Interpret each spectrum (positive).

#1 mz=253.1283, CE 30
  peak_mz:55.055, rel_int:4.8, label:C4H7+
  peak_mz:61.029, rel_int:6.3, label:C2H5O2+
  peak_mz:69.034, rel_int:8.8, label:C4H5O+
  peak_mz:73.065, rel_int:35.8, label:C4H9O+
  peak_mz:85.029, rel_int:100.0, label:C4H5O2+
  peak_mz:91.039, rel_int:6.0, label:C3H7O3+
  peak_mz:97.029, rel_int:19.5, label:C5H5O2+
  peak_mz:99.044, rel_int:4.0, label:C5H7O2+
  peak_mz:109.029, rel_int:8.3, label:C6H5O2+
  peak_mz:127.039, rel_int:26.7, label:C6H7O3+
  peak_mz:145.050, rel_int:32.9
  peak_mz:163.060, rel_int:5.1, label:C6H11O5+
Annotation: Likely formula C10H20O7 ([M+H]+, ion C10H21O7+). Eluted at 5.4 min.

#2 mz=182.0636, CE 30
  peak_mz:70.995, rel_int:3.4
  peak_mz:91.054, rel_int:37.0, label:C7H7+
  peak_mz:103.054, rel_int:17.7, label:C8H7+
  peak_mz:105.070, rel_int:100.0, label:C8H9+
  peak_mz:115.054, rel_int:5.9, label:C9H7+
  peak_mz:130.065, rel_int:98.1, label:C9H8N+
  peak_mz:149.042, rel_int:10.2
  peak_mz:182.064, rel_int:15.6, label:C9H12NOS+ (precursor)
Annotation: Composition C9H12NOS+; not identified further. Likely class: Benzene and substituted derivatives. Eluted at 5.4 min.

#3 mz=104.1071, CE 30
  peak_mz:58.065, rel_int:2.1, label:C3H8N+ dimethyliminium
  peak_mz:60.081, rel_int:24.7, label:C3H10N+ protonated trimethylamine
  peak_mz:104.107, rel_int:100.0, label:C5H14NO+ (precursor)
Annotation: C5H14NO, seen as [M]+; assigned to Choline, C[N+](C)(C)CCO. Likely class: Organonitrogen compounds. Eluted at 5.4 min.
Structure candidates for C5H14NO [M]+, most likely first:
- 0.93 Choline, C[N+](C)(C)CCO
- 0.07 something else

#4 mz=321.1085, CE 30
  peak_mz:159.032, rel_int:5.8
  peak_mz:174.055, rel_int:100.0, label:C10H8NO2+
  peak_mz:177.042, rel_int:13.0, label:C9H7NO3+•
Annotation: Likely formula C15H16N2O6 ([M+H]+, ion C15H17N2O6+). Likely class: Carboxylic acids and derivatives. Eluted at 5.4 min.
Structure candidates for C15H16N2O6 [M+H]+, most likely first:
- 0.20 COn1cc(C(=O)NC(CCC(=O)O)C(=O)O)c2ccccc21 (in silico)
- 0.03 COc1cccc2[nH]cc(C(=O)NC(CCC(=O)O)C(=O)O)c12 (in silico)
- 0.77 something else

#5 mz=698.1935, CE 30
  peak_mz:147.044, rel_int:3.9
  peak_mz:175.039, rel_int:24.8, label:C10H7O3+
  peak_mz:207.065, rel_int:100.0, label:C11H11O4+
Annotation: Composition C30H36NO18+; not identified further. Eluted at 5.5 min.

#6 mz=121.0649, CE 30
  peak_mz:53.039, rel_int:4.2, label:C4H5+
  peak_mz:77.039, rel_int:1.6, label:C6H5+
  peak_mz:91.054, rel_int:26.4, label:C7H7+
  peak_mz:93.070, rel_int:39.5, label:C7H9+
  peak_mz:95.049, rel_int:12.6, label:C6H7O+
  peak_mz:103.054, rel_int:38.3, label:C8H7+
  peak_mz:105.045, rel_int:5.1
  peak_mz:121.065, rel_int:100.0, label:C8H9O+ (precursor)
Annotation: Composition C8H9O+; not identified further. Eluted at 5.5 min.

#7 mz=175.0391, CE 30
  peak_mz:91.054, rel_int:83.3, label:C7H7+
  peak_mz:119.049, rel_int:100.0, label:C8H7O+
  peak_mz:145.029, rel_int:4.5, label:C9H5O2+
  peak_mz:147.044, rel_int:64.6, label:C9H7O2+
  peak_mz:157.040, rel_int:12.2
  peak_mz:175.039, rel_int:43.1, label:C10H7O3+ (precursor)
Annotation: Composition C10H7O3+; not identified further. May be an in-source fragment. Eluted at 5.5 min.

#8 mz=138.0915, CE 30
  peak_mz:93.070, rel_int:3.6
  peak_mz:121.065, rel_int:100.0, label:C8H9O+
  peak_mz:138.091, rel_int:9.9, label:C8H12NO+ (precursor)
Annotation: Composition C8H12NO+; not identified further. Eluted at 5.5 min.

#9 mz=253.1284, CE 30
  peak_mz:55.055, rel_int:5.0, label:C4H7+
  peak_mz:61.029, rel_int:5.7, label:C2H5O2+
  peak_mz:69.034, rel_int:9.2, label:C4H5O+
  peak_mz:73.028, rel_int:3.3
  peak_mz:73.065, rel_int:34.3, label:C4H9O+
  peak_mz:81.034, rel_int:3.1
  peak_mz:85.029, rel_int:100.0, label:C4H5O2+
  peak_mz:91.039, rel_int:6.9, label:C3H7O3+
  peak_mz:97.029, rel_int:19.9, label:C5H5O2+
  peak_mz:99.044, rel_int:4.7, label:C5H7O2+
  peak_mz:109.029, rel_int:8.5, label:C6H5O2+
  peak_mz:127.039, rel_int:26.8, label:C6H7O3+
  peak_mz:145.050, rel_int:34.0
  peak_mz:163.061, rel_int:7.1, label:C6H11O5+
Annotation: Likely formula C10H20O7 ([M+H]+, ion C10H21O7+). Eluted at 5.5 min.

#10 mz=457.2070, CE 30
  peak_mz:107.086, rel_int:11.2, label:C8H11+
  peak_mz:109.065, rel_int:7.9, label:C7H9O+
  peak_mz:121.065, rel_int:12.9, label:C8H9O+
  peak_mz:121.101, rel_int:9.8, label:C9H13+
  peak_mz:127.039, rel_int:8.7, label:C6H7O3+
  peak_mz:133.101, rel_int:72.4, label:C10H13+
  peak_mz:135.080, rel_int:9.9, label:C9H11O+
  peak_mz:137.096, rel_int:42.1, label:C9H13O+
  peak_mz:147.117, rel_int:11.2, label:C11H15+
  peak_mz:149.133, rel_int:12.4, label:C11H17+
  peak_mz:151.112, rel_int:6.0, label:C10H15O+
  peak_mz:173.133, rel_int:13.1, label:C13H17+
  peak_mz:191.143, rel_int:100.0, label:C13H19O+
  peak_mz:209.154, rel_int:22.7, label:C13H21O2+
Annotation: Likely formula C22H32O10 ([M+H]+, ion C22H33O10+). Likely class: Fatty Acyls. Eluted at 5.5 min.
Structure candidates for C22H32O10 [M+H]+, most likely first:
- 0.19 CC1=CC(=O)CC(C)(C)C1C=CC(C)OC1OC(COC(=O)CC(=O)O)C(O)C(O)C1O (in silico)
- 0.81 something else

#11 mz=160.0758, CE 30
  peak_mz:53.039, rel_int:3.1
  peak_mz:70.065, rel_int:6.1
  peak_mz:95.049, rel_int:16.4, label:C6H7O+
  peak_mz:96.081, rel_int:3.5
  peak_mz:105.045, rel_int:6.9
  peak_mz:112.076, rel_int:4.4
  peak_mz:117.057, rel_int:38.0, label:C8H7N+•
  peak_mz:128.050, rel_int:25.9, label:C9H6N+
  peak_mz:129.057, rel_int:10.5, label:C9H7N+•
  peak_mz:132.081, rel_int:3.6
  peak_mz:142.996, rel_int:10.5
  peak_mz:145.052, rel_int:100.0, label:C9H7NO+•
  peak_mz:146.060, rel_int:10.6, label:C9H8NO+
  peak_mz:160.076, rel_int:96.3, label:C10H10NO+ (precursor)
Annotation: Composition C10H10NO+; not identified further. Eluted at 5.5 min.

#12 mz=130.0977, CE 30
  peak_mz:57.070, rel_int:3.8
  peak_mz:60.056, rel_int:14.3
  peak_mz:70.065, rel_int:100.0, label:C4H8N+
  peak_mz:71.049, rel_int:23.9, label:C4H7O+
  peak_mz:74.097, rel_int:7.7, label:C4H12N+
  peak_mz:84.045, rel_int:40.4, label:C4H6NO+
  peak_mz:103.054, rel_int:24.2
  peak_mz:112.087, rel_int:17.8, label:C5H10N3+
  peak_mz:130.097, rel_int:32.0, label:C5H12N3O+ (precursor)
Annotation: Composition C5H12N3O+; not identified further. May be an in-source fragment. Eluted at 5.5 min.

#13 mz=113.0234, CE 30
  peak_mz:67.018, rel_int:1.3, label:C4H3O+
  peak_mz:79.054, rel_int:0.7
  peak_mz:95.013, rel_int:1.2, label:C5H3O2+
  peak_mz:113.023, rel_int:100.0, label:C5H5O3+ (precursor)
Annotation: Likely formula C5H4O3 ([M+H]+, ion C5H5O3+). Eluted at 5.5 min.
Structure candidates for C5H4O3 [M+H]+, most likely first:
- 0.11 3-Hydroxy-4H-pyran-4-one, O=c1ccocc1O
- 0.04 3-hydroxy-2H-pyran-2-one, O=c1occcc1O
- 0.04 5-hydroxypyran-2-one, O=c1ccc(O)co1
- 0.81 something else

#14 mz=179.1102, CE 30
  peak_mz:55.055, rel_int:85.9, label:C4H7+
  peak_mz:65.006, rel_int:5.6, label:CH5OS+
  peak_mz:69.070, rel_int:20.7, label:C5H9+
  peak_mz:97.101, rel_int:100.0, label:C7H13+
  peak_mz:147.044, rel_int:6.9
  peak_mz:161.100, rel_int:35.2, label:C8H17OS+
  peak_mz:179.110, rel_int:29.3, label:C8H19O2S+ (precursor)
Annotation: Composition C8H19O2S+; not identified further. Likely class: Sulfoxides. Eluted at 5.5 min.

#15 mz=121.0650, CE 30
  peak_mz:53.039, rel_int:1.6, label:C4H5+
  peak_mz:77.039, rel_int:1.2
  peak_mz:91.054, rel_int:23.9, label:C7H7+
  peak_mz:93.070, rel_int:37.5, label:C7H9+
  peak_mz:95.049, rel_int:13.0, label:C6H7O+
  peak_mz:103.054, rel_int:33.2, label:C8H7+
  peak_mz:105.045, rel_int:5.0
  peak_mz:105.070, rel_int:4.1
  peak_mz:121.065, rel_int:100.0, label:C8H9O+ (precursor)
Annotation: Composition C8H9O+; not identified further. Eluted at 5.5 min.

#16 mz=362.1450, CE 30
  peak_mz:88.076, rel_int:100.0, label:C4H10NO+
  peak_mz:113.023, rel_int:44.8, label:C5H5O3+
Annotation: Tentative composition C15H24NO9+. Eluted at 5.5 min.

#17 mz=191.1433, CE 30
  peak_mz:71.049, rel_int:15.3, label:C4H7O+
  peak_mz:85.065, rel_int:6.0, label:C5H9O+
  peak_mz:88.022, rel_int:16.8
  peak_mz:107.086, rel_int:18.4, label:C8H11+
  peak_mz:109.101, rel_int:14.6, label:C8H13+
  peak_mz:121.101, rel_int:22.3, label:C9H13+
  peak_mz:123.081, rel_int:14.6, label:C8H11O+
  peak_mz:131.086, rel_int:11.5, label:C10H11+
  peak_mz:133.101, rel_int:18.7, label:C10H13+
  peak_mz:135.081, rel_int:12.2, label:C9H11O+
  peak_mz:147.117, rel_int:14.5, label:C11H15+
  peak_mz:149.133, rel_int:10.0, label:C11H17+
  peak_mz:173.133, rel_int:25.3, label:C13H17+
  peak_mz:191.143, rel_int:100.0, label:C13H19O+ (precursor)
Annotation: Composition C13H19O+; not identified further. Eluted at 5.5 min.

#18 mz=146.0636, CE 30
  peak_mz:54.061, rel_int:0.8
  peak_mz:55.055, rel_int:4.2, label:C4H7+
  peak_mz:61.011, rel_int:1.7, label:C2H5S+
  peak_mz:67.054, rel_int:1.2, label:C5H7+
  peak_mz:69.070, rel_int:9.9, label:C5H9+
  peak_mz:71.991, rel_int:8.6, label:C2H2NS+
  peak_mz:82.065, rel_int:2.6, label:C5H8N+
  peak_mz:85.029, rel_int:0.9
  peak_mz:86.006, rel_int:1.0, label:C3H4NS+
  peak_mz:86.032, rel_int:1.3
  peak_mz:87.026, rel_int:3.0, label:C4H7S+
  peak_mz:98.060, rel_int:1.4, label:C5H8NO+
  peak_mz:101.042, rel_int:1.8, label:C5H9S+
  peak_mz:146.063, rel_int:100.0, label:C6H12NOS+ (precursor)
Annotation: Composition C6H12NOS+; not identified further. Eluted at 5.5 min.

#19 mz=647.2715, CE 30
  peak_mz:164.071, rel_int:21.7, label:C9H10NO2+
  peak_mz:297.124, rel_int:12.2, label:C17H17N2O3+
  peak_mz:311.139, rel_int:47.1, label:C18H19N2O3+
  peak_mz:312.147, rel_int:11.8, label:C18H20N2O3+•
  peak_mz:313.155, rel_int:24.0, label:C18H21N2O3+
  peak_mz:315.134, rel_int:12.4, label:C17H19N2O4+
  peak_mz:337.119, rel_int:30.0, label:C19H17N2O4+
  peak_mz:338.126, rel_int:14.0, label:C19H18N2O4+•
  peak_mz:339.134, rel_int:33.9, label:C19H19N2O4+
  peak_mz:460.187, rel_int:30.2, label:C26H26N3O5+
  peak_mz:480.213, rel_int:100.0, label:C26H30N3O6+
  peak_mz:506.193, rel_int:28.1, label:C27H28N3O7+
  peak_mz:603.281, rel_int:12.2, label:C33H39N4O7+
  peak_mz:629.261, rel_int:38.6, label:C34H37N4O8+
Annotation: Likely formula C34H38N4O9 ([M+H]+, ion C34H39N4O9+). Likely class: Tetrapyrroles and derivatives. Eluted at 5.5 min.

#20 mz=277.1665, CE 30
  peak_mz:72.081, rel_int:3.0, label:C4H10N+
  peak_mz:114.103, rel_int:25.2, label:C5H12N3+
  peak_mz:115.087, rel_int:4.6, label:C5H11N2O+
  peak_mz:131.129, rel_int:6.3, label:C5H15N4+
  peak_mz:147.044, rel_int:67.7, label:C9H7O2+
  peak_mz:217.134, rel_int:5.7, label:C13H17N2O+
  peak_mz:218.118, rel_int:7.7, label:C13H16NO2+
  peak_mz:260.140, rel_int:15.9, label:C14H18N3O2+
  peak_mz:277.166, rel_int:100.0, label:C14H21N4O2+ (precursor)
Annotation: Formula C14H20N4O2, ion [M+H]+. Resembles Coumaroyl agmatine (NC(N)=NCCCCNC(=O)C=Cc1ccc(O)cc1) but not peak for peak; possibly an isomer. Class: Phenylpropanoids and polyketides / Cinnamic acids and derivatives. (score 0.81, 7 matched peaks). Eluted at 5.5 min.

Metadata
Organism or sample type: Arabidopsis thaliana
MS platform: Thermo Q Exactive HF hybrid Orbitrap
Method: HILIC amide, positive mode
Material: plant tissue
Dataset: Arabidopsis Nit1 knockout metabolomics
